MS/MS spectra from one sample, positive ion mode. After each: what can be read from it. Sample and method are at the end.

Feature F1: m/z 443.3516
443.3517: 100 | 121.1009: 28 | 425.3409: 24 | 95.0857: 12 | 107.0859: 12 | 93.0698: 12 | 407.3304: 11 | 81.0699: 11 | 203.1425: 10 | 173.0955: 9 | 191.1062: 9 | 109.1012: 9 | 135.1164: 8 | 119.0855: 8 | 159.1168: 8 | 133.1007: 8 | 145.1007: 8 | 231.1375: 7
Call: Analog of Ergosterol peroxide (CC(C)C(C)C=CC(C)C1CCC2C1(C)CCC1C23C=CC2(CC(O)CCC12C)OO3); mass difference +14.0157, +CH2. Formula C29H46O3, [M+H]+. The scaffold is a hypothesis. It comes off at 973 s.
Peaks:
m/z 443.3517 C29H47O3+ precursor
m/z 425.3409 C29H45O2+ (loss of H2O)
m/z 407.3304 C29H43O+ (loss of 2 H2O)
m/z 203.1425 C14H19O+
m/z 191.1062 C12H15O2+
m/z 173.0955 C12H13O+
m/z 159.1168 C12H15+
m/z 145.1007 C11H13+
m/z 133.1007 C10H13+
m/z 119.0855 C9H11+
m/z 109.1012 C8H13+
m/z 107.0859 C8H11+
m/z 95.0857 C7H11+
m/z 93.0698 C7H9+
m/z 81.0699 C6H9+

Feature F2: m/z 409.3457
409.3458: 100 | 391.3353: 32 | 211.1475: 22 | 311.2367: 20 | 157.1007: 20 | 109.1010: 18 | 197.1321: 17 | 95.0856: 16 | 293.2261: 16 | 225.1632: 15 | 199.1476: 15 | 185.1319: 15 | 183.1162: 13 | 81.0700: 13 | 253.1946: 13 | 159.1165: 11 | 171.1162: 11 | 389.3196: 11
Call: Tentative composition C29H45O+. Likely class: Steroids and steroid derivatives. It comes off at 974 s.
Peaks:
m/z 409.3458 C29H45O+ precursor
m/z 391.3353 C29H43+ (loss of H2O)
m/z 311.2367 C22H31O+ (loss of C7H14)
m/z 293.2261 C22H29+
m/z 253.1946 C19H25+
m/z 225.1632 C17H21+
m/z 211.1475 C16H19+
m/z 199.1476 C15H19+
m/z 197.1321 C15H17+
m/z 185.1319 C14H17+
m/z 183.1162 C14H15+
m/z 171.1162 C13H15+
m/z 159.1165 C12H15+
m/z 157.1007 C12H13+
m/z 109.1010 C8H13+
m/z 95.0856 C7H11+
m/z 81.0700 C6H9+

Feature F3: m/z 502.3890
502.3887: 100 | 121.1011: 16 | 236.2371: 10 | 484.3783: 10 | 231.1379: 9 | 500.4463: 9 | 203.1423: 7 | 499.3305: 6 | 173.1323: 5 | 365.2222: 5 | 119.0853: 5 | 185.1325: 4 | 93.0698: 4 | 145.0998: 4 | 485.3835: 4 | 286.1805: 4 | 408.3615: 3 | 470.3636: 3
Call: Ion formula C31H52NO4+; adduct and structure open. Likely class: Prenol lipids. It comes off at 976 s.
Peaks:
m/z 502.3887 C31H52NO4+ precursor
m/z 484.3783 C31H50NO3+ (loss of H2O)
m/z 470.3636 C30H48NO3+ (loss of CH4O)
m/z 408.3615 C29H46N+ (loss of C2H6O4)
m/z 286.1805 C18H24NO2+
m/z 236.2371 C16H30N+
m/z 231.1379 C15H19O2+
m/z 203.1423 C14H19O+
m/z 185.1325 C14H17+
m/z 173.1323 C13H17+
m/z 119.0853 C9H11+
m/z 93.0698 C7H9+

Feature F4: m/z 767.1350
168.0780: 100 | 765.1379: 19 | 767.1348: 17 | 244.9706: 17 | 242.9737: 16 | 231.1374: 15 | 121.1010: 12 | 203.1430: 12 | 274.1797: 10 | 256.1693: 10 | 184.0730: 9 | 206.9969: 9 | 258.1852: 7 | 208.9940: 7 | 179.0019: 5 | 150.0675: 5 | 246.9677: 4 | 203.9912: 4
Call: Not annotated. It comes off at 977 s.

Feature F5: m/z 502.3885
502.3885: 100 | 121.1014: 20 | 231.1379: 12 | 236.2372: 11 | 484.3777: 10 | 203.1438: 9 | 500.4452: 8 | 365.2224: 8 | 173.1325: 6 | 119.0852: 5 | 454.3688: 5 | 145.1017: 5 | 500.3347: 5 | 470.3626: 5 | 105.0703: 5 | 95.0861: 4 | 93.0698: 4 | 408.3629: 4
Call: Ion formula C31H52NO4+; adduct and structure open. Likely class: Prenol lipids. It comes off at 978 s.
Peaks:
m/z 502.3885 C31H52NO4+ precursor
m/z 484.3777 C31H50NO3+ (loss of H2O)
m/z 470.3626 C30H48NO3+ (loss of CH4O)
m/z 454.3688 C30H48NO2+ (loss of CH4O2)
m/z 408.3629 C29H46N+ (loss of C2H6O4)
m/z 236.2372 C16H30N+
m/z 231.1379 C15H19O2+
m/z 173.1325 C13H17+
m/z 145.1017 C11H13+
m/z 119.0852 C9H11+
m/z 105.0703 C8H9+
m/z 95.0861 C7H11+
m/z 93.0698 C7H9+

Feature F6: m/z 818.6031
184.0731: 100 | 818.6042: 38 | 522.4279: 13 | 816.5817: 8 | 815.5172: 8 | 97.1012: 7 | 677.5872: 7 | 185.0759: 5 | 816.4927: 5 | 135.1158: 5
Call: Ion formula C48H85NO7P+; adduct and structure open. Likely class: Glycerophospholipids. It comes off at 996 s.
Peaks:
m/z 818.6042 C48H85NO7P+ precursor
m/z 677.5872 C46H77O3+
m/z 184.0731 C5H15NO4P+
m/z 97.1012 C7H13+

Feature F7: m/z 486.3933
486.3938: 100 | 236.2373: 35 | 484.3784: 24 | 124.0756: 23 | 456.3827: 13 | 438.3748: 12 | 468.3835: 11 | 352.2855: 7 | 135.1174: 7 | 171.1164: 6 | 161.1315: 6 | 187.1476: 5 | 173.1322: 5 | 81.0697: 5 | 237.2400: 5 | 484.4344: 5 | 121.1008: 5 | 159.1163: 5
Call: Ion formula C31H52NO3+; adduct and structure open. It comes off at 998 s.
Peaks:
m/z 486.3938 C31H52NO3+ precursor
m/z 468.3835 C31H50NO2+ (loss of H2O)
m/z 456.3827 C30H50NO2+ (loss of CH2O)
m/z 352.2855 C21H38NO3+
m/z 236.2373 C16H30N+
m/z 187.1476 C14H19+
m/z 173.1322 C13H17+
m/z 171.1164 C13H15+
m/z 161.1315 C12H17+
m/z 159.1163 C12H15+
m/z 124.0756 C7H10NO+
m/z 81.0697 C6H9+

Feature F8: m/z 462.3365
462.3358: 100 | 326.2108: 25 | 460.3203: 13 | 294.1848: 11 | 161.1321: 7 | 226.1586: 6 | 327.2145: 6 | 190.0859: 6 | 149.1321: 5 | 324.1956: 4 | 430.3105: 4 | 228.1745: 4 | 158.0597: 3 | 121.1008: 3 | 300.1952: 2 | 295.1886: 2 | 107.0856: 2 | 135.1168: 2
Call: Likely formula C31H43NO2 ([M+H]+, ion C31H44NO2+). It comes off at 1005 s.
Peaks:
m/z 462.3358 C31H44NO2+ precursor
m/z 430.3105 C30H40NO+ (loss of CH4O)
m/z 326.2108 C21H28NO2+
m/z 324.1956 C21H26NO2+
m/z 300.1952 C19H26NO2+
m/z 294.1848 C20H24NO+
m/z 228.1745 C16H22N+
m/z 226.1586 C16H20N+
m/z 190.0859 C11H12NO2+
m/z 161.1321 C12H17+
m/z 158.0597 C10H8NO+
m/z 149.1321 C11H17+
m/z 107.0856 C8H11+

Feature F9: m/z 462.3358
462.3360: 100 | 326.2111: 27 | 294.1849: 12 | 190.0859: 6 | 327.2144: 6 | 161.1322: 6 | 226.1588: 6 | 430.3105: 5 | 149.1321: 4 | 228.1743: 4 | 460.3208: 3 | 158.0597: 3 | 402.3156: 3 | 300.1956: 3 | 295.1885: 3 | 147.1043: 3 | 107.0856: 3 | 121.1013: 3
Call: Likely formula C31H43NO2 ([M+H]+, ion C31H44NO2+). It comes off at 1007 s.
Peaks:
m/z 462.3360 C31H44NO2+ precursor
m/z 430.3105 C30H40NO+ (loss of CH4O)
m/z 402.3156 C29H40N+ (loss of C2H4O2)
m/z 326.2111 C21H28NO2+
m/z 300.1956 C19H26NO2+
m/z 294.1849 C20H24NO+
m/z 228.1743 C16H22N+
m/z 226.1588 C16H20N+
m/z 190.0859 C11H12NO2+
m/z 161.1322 C12H17+
m/z 158.0597 C10H8NO+
m/z 149.1321 C11H17+
m/z 107.0856 C8H11+

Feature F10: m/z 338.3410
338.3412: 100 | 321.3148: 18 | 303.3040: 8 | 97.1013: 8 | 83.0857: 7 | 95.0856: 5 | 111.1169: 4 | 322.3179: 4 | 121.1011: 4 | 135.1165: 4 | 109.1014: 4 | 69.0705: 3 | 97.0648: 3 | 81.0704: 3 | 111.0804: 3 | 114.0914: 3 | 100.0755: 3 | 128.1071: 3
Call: Ion formula C22H44NO+; adduct and structure open. Likely class: Fatty Acyls. It comes off at 1007 s.
Peaks:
m/z 338.3412 C22H44NO+ precursor
m/z 321.3148 C22H41O+ (loss of NH3)
m/z 303.3040 C22H39+ (loss of H2O + NH3)
m/z 128.1071 C7H14NO+
m/z 114.0914 C6H12NO+
m/z 111.1169 C8H15+
m/z 111.0804 C7H11O+
m/z 109.1014 C8H13+
m/z 100.0755 C5H10NO+
m/z 97.1013 C7H13+
m/z 97.0648 C6H9O+
m/z 95.0856 C7H11+
m/z 83.0857 C6H11+
m/z 81.0704 C6H9+
m/z 69.0705 C5H9+

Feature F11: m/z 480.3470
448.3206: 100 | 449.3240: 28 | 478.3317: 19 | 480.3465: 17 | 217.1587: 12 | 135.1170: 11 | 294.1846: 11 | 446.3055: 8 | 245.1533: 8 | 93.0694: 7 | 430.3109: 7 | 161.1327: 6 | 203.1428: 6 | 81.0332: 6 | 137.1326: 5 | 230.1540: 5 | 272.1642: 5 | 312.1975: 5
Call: Likely formula C31H45NO3 ([M+H]+, ion C31H46NO3+). It comes off at 1007 s.
Peaks:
m/z 480.3465 C31H46NO3+ precursor
m/z 448.3206 C30H42NO2+ (loss of CH4O)
m/z 446.3055 C30H40NO2+ (loss of CH6O)
m/z 430.3109 C30H40NO+ (loss of CH6O2)
m/z 294.1846 C20H24NO+
m/z 272.1642 C17H22NO2+
m/z 245.1533 C16H21O2+
m/z 230.1540 C15H20NO+
m/z 217.1587 C15H21O+
m/z 203.1428 C14H19O+
m/z 161.1327 C12H17+
m/z 137.1326 C10H17+
m/z 93.0694 C7H9+
m/z 81.0332 C5H5O+

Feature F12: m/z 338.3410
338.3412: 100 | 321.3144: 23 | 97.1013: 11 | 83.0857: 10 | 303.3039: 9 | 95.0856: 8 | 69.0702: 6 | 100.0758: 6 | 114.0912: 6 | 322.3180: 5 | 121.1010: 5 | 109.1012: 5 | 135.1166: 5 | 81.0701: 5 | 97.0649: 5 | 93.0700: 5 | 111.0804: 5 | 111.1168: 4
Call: Ion formula C22H44NO+; adduct and structure open. Likely class: Fatty Acyls. It comes off at 1010 s.
Peaks:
m/z 338.3412 C22H44NO+ precursor
m/z 321.3144 C22H41O+ (loss of NH3)
m/z 303.3039 C22H39+ (loss of H2O + NH3)
m/z 114.0912 C6H12NO+
m/z 111.1168 C8H15+
m/z 111.0804 C7H11O+
m/z 109.1012 C8H13+
m/z 100.0758 C5H10NO+
m/z 97.1013 C7H13+
m/z 97.0649 C6H9O+
m/z 95.0856 C7H11+
m/z 93.0700 C7H9+
m/z 83.0857 C6H11+
m/z 81.0701 C6H9+
m/z 69.0702 C5H9+

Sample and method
Source: Dysidea (sponge)
Setting: Solomon Islands
Material: frozen sponge tissue
Extract: dichloromethane-methanol (1:1)
Method: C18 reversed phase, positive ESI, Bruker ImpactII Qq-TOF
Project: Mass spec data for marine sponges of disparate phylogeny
